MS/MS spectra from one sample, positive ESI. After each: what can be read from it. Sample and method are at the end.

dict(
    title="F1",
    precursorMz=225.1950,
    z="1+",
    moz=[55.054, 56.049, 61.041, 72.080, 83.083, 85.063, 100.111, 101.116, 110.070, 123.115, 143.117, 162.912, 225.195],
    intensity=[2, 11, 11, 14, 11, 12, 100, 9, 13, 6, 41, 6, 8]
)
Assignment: Dicyclohexylurea, O=C(NC1CCCCC1)NC1CCCCC1; C13H24N2O, [M+H]+. No standard was run. Likely class: Organic carbonic acids and derivatives. Confidence 0.93. Observed at 338 s.
Fragment ions: 225.195 precursor; 143.117 C7H15N2O+ (C6H10 lost); 100.111 C6H14N+ (C7H11NO lost); 72.080 C4H10N+ (C9H15NO lost); 56.049 C3H6N+ (C10H19NO lost)
Ranked candidates for C13H24N2O [M+H]+: Dicyclohexylurea, O=C(NC1CCCCC1)NC1CCCCC1 93%; none of these 7%

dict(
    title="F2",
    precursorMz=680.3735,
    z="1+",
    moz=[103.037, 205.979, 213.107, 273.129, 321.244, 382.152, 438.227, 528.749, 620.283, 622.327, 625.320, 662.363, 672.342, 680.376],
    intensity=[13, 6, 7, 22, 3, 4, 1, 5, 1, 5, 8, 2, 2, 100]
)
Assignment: Formula only (level 4): C36H47F2N7O4, [M+H]+. Observed at 365 s.
Fragment ions: 680.376 precursor; 662.363 C36H46F2N7O3+ (H2O lost); 625.320 C32H41F2N7O4+•; 622.327 C33H42F2N7O3+ (C3H6O lost)

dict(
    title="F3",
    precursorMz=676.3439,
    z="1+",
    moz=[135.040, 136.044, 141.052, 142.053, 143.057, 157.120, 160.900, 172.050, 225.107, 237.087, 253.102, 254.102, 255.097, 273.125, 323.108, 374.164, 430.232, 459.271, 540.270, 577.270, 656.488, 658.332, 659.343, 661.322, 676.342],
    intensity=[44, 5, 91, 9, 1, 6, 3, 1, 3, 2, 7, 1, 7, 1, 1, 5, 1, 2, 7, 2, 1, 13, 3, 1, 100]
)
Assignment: C33H45F3N7O5+ fits the precursor and fragments; [M+H]+ of C33H44F3N7O5. Structure not assigned. Observed at 367 s.
Fragment ions: 676.342 precursor; 658.332 C33H43F3N7O4+ (H2O lost)

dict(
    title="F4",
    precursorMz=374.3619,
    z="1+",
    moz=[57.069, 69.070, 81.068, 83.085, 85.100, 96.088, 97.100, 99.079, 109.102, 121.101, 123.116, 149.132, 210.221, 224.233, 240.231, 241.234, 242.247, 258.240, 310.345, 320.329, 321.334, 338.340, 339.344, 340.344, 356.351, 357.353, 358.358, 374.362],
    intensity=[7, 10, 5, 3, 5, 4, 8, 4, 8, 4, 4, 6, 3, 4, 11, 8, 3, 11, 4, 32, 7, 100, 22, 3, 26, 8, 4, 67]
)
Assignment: C22H48NO3+; most likely C22H47NO3 as [M+H]+. No structure assigned. Confidence 0.94. Observed at 376 s.
Fragment ions: 374.362 precursor; 356.351 C22H46NO2+ (H2O lost); 338.340 C22H44NO+ (2 H2O lost); 320.329 C22H42N+ (3 H2O lost); 310.345 C21H44N+ (CH2O2 + H2O lost); 149.132 C11H17+; 123.116 C9H15+; 69.070 C5H9+; 57.069 C4H9+

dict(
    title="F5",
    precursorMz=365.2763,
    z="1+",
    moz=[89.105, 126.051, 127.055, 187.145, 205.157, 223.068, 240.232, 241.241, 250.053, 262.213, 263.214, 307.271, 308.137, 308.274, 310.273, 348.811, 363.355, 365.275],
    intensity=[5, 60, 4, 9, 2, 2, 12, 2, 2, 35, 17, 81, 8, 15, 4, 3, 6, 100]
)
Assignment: [M+Na]+ of C19H38N2O3: Lauramidopropyl betaine, CCCCCCCCCCCC(=O)NCCC[N+](C)(C)CC(=O)[O-], or an isomer much like it. Likely class: Carboxylic acids and derivatives. Confidence 0.90. Observed at 378 s.
Fragment ions: 365.275 precursor; 307.271 C17H36N2NaO+ (C2H2O2 lost); 262.213 C15H29NNaO+ (C4H9NO2 lost); 240.232 C15H30NO+ (C4H8NNaO2 lost); 126.051 C4H9NNaO2+
Ranked candidates for C19H38N2O3 [M+Na]+: Lauramidopropyl betaine, CCCCCCCCCCCC(=O)NCCC[N+](C)(C)CC(=O)[O-] 90%; none of these 10%

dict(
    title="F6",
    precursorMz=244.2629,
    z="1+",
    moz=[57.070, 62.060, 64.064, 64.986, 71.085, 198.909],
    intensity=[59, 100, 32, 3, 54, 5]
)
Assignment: C15H34NO+; most likely C15H33NO as [M+H]+. No structure assigned. Confidence 0.96. Observed at 403 s.
Fragment ions: 71.085 C5H11+ (C10H23NO lost); 62.060 C2H8NO+ (C13H26 lost); 57.070 C4H9+ (C11H25NO lost)
Ranked candidates for C15H33NO [M+H]+: 2-(tridecan-2-ylamino)ethanol, CCCCCCCCCCCC(C)NCCO 15%; none of these 85%

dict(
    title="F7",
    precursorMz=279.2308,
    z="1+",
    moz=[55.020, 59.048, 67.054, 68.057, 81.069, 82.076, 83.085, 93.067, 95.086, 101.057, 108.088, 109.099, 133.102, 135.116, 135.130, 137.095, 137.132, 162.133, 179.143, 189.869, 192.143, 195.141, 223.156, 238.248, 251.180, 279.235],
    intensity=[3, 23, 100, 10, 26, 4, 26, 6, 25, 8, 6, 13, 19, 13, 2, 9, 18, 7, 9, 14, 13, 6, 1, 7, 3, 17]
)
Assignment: Ion formula C18H31O2+; adduct and structure open. May be an in-source fragment. Confidence 0.99. Observed at 435 s.
Fragment ions: 279.235 precursor; 179.143 C12H19O+ (C6H12O lost); 137.132 C10H17+ (C8H14O2 lost); 95.086 C7H11+ (C11H20O2 lost); 83.085 C6H11+ (C12H20O2 lost); 81.069 C6H9+ (C12H22O2 lost); 67.054 C5H7+

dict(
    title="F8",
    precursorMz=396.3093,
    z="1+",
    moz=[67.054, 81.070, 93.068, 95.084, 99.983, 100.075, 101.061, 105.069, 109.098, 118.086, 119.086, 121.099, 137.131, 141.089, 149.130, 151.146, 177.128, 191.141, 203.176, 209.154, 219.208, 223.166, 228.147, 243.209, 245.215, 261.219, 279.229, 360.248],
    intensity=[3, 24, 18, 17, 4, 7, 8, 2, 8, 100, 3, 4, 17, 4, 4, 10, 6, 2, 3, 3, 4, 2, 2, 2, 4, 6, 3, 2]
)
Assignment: Ion formula C23H42NO4+; adduct and structure open. Likely class: Carboxylic acids and derivatives. Confidence 0.98. Observed at 437 s.
Fragment ions: 177.128 C12H17O+; 118.086 C5H12NO2+; 100.075 C5H10NO+; 81.070 C6H9+

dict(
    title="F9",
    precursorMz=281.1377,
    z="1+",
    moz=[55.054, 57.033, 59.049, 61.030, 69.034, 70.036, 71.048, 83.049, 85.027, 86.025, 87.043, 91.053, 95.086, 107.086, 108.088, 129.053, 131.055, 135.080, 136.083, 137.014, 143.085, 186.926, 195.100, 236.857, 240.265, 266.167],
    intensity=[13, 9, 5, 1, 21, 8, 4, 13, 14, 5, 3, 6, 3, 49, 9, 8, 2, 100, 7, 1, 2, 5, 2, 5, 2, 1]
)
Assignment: Ion formula C15H21O5+; adduct and structure open. Confidence 1.00. Observed at 455 s.
Fragment ions: 135.080 C9H11O+ (C6H10O4 lost); 107.086 C8H11+ (C7H10O5 lost); 91.053 C7H7+ (C8H14O5 lost); 83.049 C5H7O+ (C10H14O4 lost); 69.034 C4H5O+; 59.049 C3H7O+; 57.033 C3H5O+; 55.054 C4H7+
Ranked candidates for C15H22O6 [M+H-H2O]+: Cc1ccc(C2OC(CO)C(O)C(C(O)CO)O2)cc1C 27%; Cc1ccc(C2OCC(O)C(C(O)C(O)CO)O2)cc1C 9%; Cc1ccc(C2OCC(O)C(C(O)C(O)CO)O2)c(C)c1 7%; none of these 57%

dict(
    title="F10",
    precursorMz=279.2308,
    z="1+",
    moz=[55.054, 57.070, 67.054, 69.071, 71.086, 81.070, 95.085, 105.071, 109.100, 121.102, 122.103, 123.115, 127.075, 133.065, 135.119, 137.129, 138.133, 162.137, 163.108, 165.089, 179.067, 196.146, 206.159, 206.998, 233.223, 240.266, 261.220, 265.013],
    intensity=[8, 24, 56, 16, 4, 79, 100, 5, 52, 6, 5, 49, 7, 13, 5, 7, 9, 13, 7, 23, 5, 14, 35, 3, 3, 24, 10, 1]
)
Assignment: Ion formula C18H31O2+; adduct and structure open. Likely class: Fatty Acyls. Confidence 1.00. Observed at 506 s.
Fragment ions: 261.220 C18H29O+ (H2O lost); 133.065 C9H9O+ (C9H22O lost); 127.075 C7H11O2+ (C11H20 lost); 105.071 C8H9+ (C10H22O2 lost); 95.085 C7H11+ (C11H20O2 lost); 81.070 C6H9+ (C12H22O2 lost); 71.086 C5H11+; 69.071 C5H9+; 67.054 C5H7+; 57.070 C4H9+; 55.054 C4H7+

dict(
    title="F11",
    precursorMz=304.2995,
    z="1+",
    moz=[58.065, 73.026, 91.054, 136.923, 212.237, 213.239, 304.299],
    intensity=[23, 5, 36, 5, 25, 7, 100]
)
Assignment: [M]+ of C21H38N: Benzododecinium, CCCCCCCCCCCC[N+](C)(C)Cc1ccccc1, or an isomer much like it. Likely class: Benzene and substituted derivatives. Confidence 0.95. Observed at 513 s.
Fragment ions: 304.299 precursor; 212.237 C14H30N+ (C7H8 lost); 91.054 C7H7+; 58.065 C3H8N+
Ranked candidates for C21H38N [M]+: Benzododecinium, CCCCCCCCCCCC[N+](C)(C)Cc1ccccc1 95%; none of these 5%

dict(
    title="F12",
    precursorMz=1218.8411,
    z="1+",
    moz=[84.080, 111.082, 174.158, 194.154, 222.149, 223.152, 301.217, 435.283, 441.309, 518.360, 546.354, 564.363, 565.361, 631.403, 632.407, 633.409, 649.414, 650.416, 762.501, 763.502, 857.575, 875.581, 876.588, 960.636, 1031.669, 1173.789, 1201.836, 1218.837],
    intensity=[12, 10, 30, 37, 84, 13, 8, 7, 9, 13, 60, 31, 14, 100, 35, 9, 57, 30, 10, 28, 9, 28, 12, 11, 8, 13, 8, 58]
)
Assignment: Tentative: Leucinostatin A (C62H111N11O13, [M+H]+), CCC(=O)CC(O)CC(C)CC(NC(=O)C1CC(C)CN1C(=O)C=CC(C)CC)C(=O)NC(C(=O)NC(C)(C)C(=O)NC(CC(C)C)C(=O)NC(CC(C)C)C(=O)NC(C)(C)C(=O)NC(C)(C)C(=O)NCCC(=O)NC(C)CN(C)C)C(O)C(C)C, or a close isomer. Class: Peptidomimetics. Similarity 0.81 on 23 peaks. Observed at 532 s.
Fragment ions: 1218.837 precursor; 222.149 C13H20NO2+; 194.154 C12H20NO+

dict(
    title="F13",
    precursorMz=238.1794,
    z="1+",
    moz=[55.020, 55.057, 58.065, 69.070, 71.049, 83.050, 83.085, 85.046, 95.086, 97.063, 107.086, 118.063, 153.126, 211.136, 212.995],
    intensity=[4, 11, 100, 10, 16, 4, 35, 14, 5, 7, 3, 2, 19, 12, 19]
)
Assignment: Ion formula C14H24NO2+; adduct and structure open. Confidence 0.91. Observed at 573 s.
Fragment ions: 95.086 C7H11+ (C7H13NO2 lost); 83.085 C6H11+ (C8H13NO2 lost); 83.050 C5H7O+ (C9H17NO lost); 71.049 C4H7O+ (C10H17NO lost); 69.070 C5H9+ (C9H15NO2 lost); 58.065 C3H8N+ (C11H16O2 lost)

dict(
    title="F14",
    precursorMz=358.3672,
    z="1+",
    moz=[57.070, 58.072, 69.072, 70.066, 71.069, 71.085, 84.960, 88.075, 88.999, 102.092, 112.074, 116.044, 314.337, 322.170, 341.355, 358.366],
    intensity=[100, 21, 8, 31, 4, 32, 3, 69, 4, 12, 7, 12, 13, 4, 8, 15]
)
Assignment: Ion formula C22H48NO2+; adduct and structure open. Confidence 1.00. Observed at 617 s.
Fragment ions: 358.366 precursor; 71.085 C5H11+; 57.070 C4H9+

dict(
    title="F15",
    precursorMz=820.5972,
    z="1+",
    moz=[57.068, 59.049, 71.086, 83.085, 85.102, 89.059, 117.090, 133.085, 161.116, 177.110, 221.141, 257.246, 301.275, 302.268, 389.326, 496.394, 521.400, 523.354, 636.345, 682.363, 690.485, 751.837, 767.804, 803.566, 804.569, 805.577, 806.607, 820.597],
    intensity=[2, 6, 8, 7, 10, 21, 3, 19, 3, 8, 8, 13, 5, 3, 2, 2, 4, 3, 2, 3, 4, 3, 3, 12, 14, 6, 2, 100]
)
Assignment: Ion formula C40H86NO15+; adduct and structure open. Likely class: Organooxygen compounds. Confidence 0.91. Observed at 636 s.
Fragment ions: 820.597 precursor; 804.569 C39H82NO15+ (CH4 lost); 389.326 C22H45O5+; 302.268 C17H36NO3+; 301.275 C18H37O3+; 257.246 C16H33O2+; 221.141 C13H19NO2+•; 133.085 C6H13O3+; 117.090 C6H13O2+; 89.059 C4H9O2+; 85.102 C6H13+; 83.085 C6H11+; 71.086 C5H11+; 59.049 C3H7O+

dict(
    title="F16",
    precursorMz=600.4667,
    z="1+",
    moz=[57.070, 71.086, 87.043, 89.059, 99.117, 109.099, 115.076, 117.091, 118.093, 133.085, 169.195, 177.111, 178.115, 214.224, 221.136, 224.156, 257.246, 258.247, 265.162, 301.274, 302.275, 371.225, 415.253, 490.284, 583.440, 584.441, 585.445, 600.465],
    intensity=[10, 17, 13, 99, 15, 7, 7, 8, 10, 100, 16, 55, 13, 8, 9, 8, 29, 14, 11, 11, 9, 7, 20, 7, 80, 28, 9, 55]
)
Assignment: Ion formula C30H66NO10+; adduct and structure open. Likely class: Organooxygen compounds. Confidence 1.00. Observed at 645 s.
Fragment ions: 600.465 precursor; 583.440 C30H63O10+ (NH3 lost); 415.253 C18H39O10+ (C12H27N lost); 371.225 C16H35O9+; 301.274 C18H37O3+; 257.246 C16H33O2+; 177.111 C8H17O4+; 169.195 C12H25+; 133.085 C6H13O3+; 117.091 C6H13O2+; 115.076 C6H11O2+; 99.117 C7H15+; 89.059 C4H9O2+; 87.043 C4H7O2+; 71.086 C5H11+; 57.070 C4H9+

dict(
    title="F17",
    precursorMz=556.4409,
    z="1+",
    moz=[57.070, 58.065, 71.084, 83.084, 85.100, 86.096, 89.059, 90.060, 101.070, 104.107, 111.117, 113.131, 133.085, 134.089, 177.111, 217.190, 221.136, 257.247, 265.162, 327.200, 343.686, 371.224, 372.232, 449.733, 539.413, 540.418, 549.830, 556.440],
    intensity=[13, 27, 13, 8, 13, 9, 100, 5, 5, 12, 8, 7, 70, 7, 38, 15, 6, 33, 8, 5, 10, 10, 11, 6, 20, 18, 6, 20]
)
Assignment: Ion formula C28H62NO9+; adduct and structure open. Likely class: Organooxygen compounds. Confidence 1.00. Observed at 651 s.
Fragment ions: 556.440 precursor; 539.413 C28H59O9+ (NH3 lost); 327.200 C14H31O8+; 257.247 C16H33O2+; 177.111 C8H17O4+; 133.085 C6H13O3+; 111.117 C8H15+; 89.059 C4H9O2+; 85.100 C6H13+; 57.070 C4H9+

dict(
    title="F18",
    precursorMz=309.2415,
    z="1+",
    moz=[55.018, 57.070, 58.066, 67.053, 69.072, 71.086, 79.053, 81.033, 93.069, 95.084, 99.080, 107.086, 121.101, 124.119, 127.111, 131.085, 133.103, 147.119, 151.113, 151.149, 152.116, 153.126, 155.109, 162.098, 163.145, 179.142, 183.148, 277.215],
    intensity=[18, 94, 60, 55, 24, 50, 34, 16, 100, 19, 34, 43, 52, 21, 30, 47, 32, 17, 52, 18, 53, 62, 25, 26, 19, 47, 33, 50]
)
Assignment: Ion formula C19H33O3+; adduct and structure open. Confidence 0.93. Observed at 722 s.
Fragment ions: 277.215 C18H29O2+ (CH4O lost); 179.142 C12H19O+ (C7H14O2 lost); 131.085 C10H11+ (C9H22O3 lost); 127.111 C8H15O+ (C11H18O2 lost); 121.101 C9H13+ (C10H20O3 lost); 107.086 C8H11+; 99.080 C6H11O+; 93.069 C7H9+; 81.033 C5H5O+; 79.053 C6H7+; 71.086 C5H11+; 67.053 C5H7+; 57.070 C4H9+; 55.018 C3H3O+

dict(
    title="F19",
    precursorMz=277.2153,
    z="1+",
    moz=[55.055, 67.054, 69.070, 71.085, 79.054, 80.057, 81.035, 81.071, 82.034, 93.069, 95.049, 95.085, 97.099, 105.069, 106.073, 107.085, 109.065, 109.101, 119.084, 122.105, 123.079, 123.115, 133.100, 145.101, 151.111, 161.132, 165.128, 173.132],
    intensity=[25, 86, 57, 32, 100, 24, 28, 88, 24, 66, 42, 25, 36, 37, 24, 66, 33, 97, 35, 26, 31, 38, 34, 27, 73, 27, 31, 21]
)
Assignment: Ion formula C18H29O2+; adduct and structure open. Confidence 1.00. May be an in-source fragment of F18. Observed at 724 s.
Fragment ions: 173.132 C13H17+ (C5H12O2 lost); 165.128 C11H17O+ (C7H12O lost); 161.132 C12H17+ (C6H12O2 lost); 151.111 C10H15O+ (C8H14O lost); 145.101 C11H13+ (C7H16O2 lost); 133.100 C10H13+ (C8H16O2 lost); 109.101 C8H13+ (C10H16O2 lost); 109.065 C7H9O+ (C11H20O lost); 107.085 C8H11+ (C10H18O2 lost); 105.069 C8H9+ (C10H20O2 lost); 95.085 C7H11+ (C11H18O2 lost); 95.049 C6H7O+ (C12H22O lost); 93.069 C7H9+ (C11H20O2 lost); 81.071 C6H9+ (C12H20O2 lost); 79.054 C6H7+ (C12H22O2 lost); 71.085 C5H11+; 69.070 C5H9+; 67.054 C5H7+

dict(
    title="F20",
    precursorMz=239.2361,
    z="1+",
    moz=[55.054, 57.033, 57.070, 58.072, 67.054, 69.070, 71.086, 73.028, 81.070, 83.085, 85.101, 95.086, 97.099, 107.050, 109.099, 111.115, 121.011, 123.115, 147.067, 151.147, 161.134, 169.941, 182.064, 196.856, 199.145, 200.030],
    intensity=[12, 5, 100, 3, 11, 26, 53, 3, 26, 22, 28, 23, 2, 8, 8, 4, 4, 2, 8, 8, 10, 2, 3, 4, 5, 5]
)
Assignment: Ion formula C16H31O+; adduct and structure open. Likely class: Fatty Acyls. May be an in-source fragment. Confidence 1.00. Observed at 748 s.
Fragment ions: 95.086 C7H11+ (C9H20O lost); 85.101 C6H13+ (C10H18O lost); 83.085 C6H11+ (C10H20O lost); 81.070 C6H9+ (C10H22O lost); 71.086 C5H11+ (C11H20O lost); 69.070 C5H9+ (C11H22O lost); 67.054 C5H7+ (C11H24O lost); 57.070 C4H9+ (C12H22O lost); 57.033 C3H5O+ (C13H26 lost); 55.054 C4H7+ (C12H24O lost)

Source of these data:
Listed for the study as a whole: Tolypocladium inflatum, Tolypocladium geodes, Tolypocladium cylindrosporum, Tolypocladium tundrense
Mass spectrometer: 6545 Q-TOF LC/MS
Preparation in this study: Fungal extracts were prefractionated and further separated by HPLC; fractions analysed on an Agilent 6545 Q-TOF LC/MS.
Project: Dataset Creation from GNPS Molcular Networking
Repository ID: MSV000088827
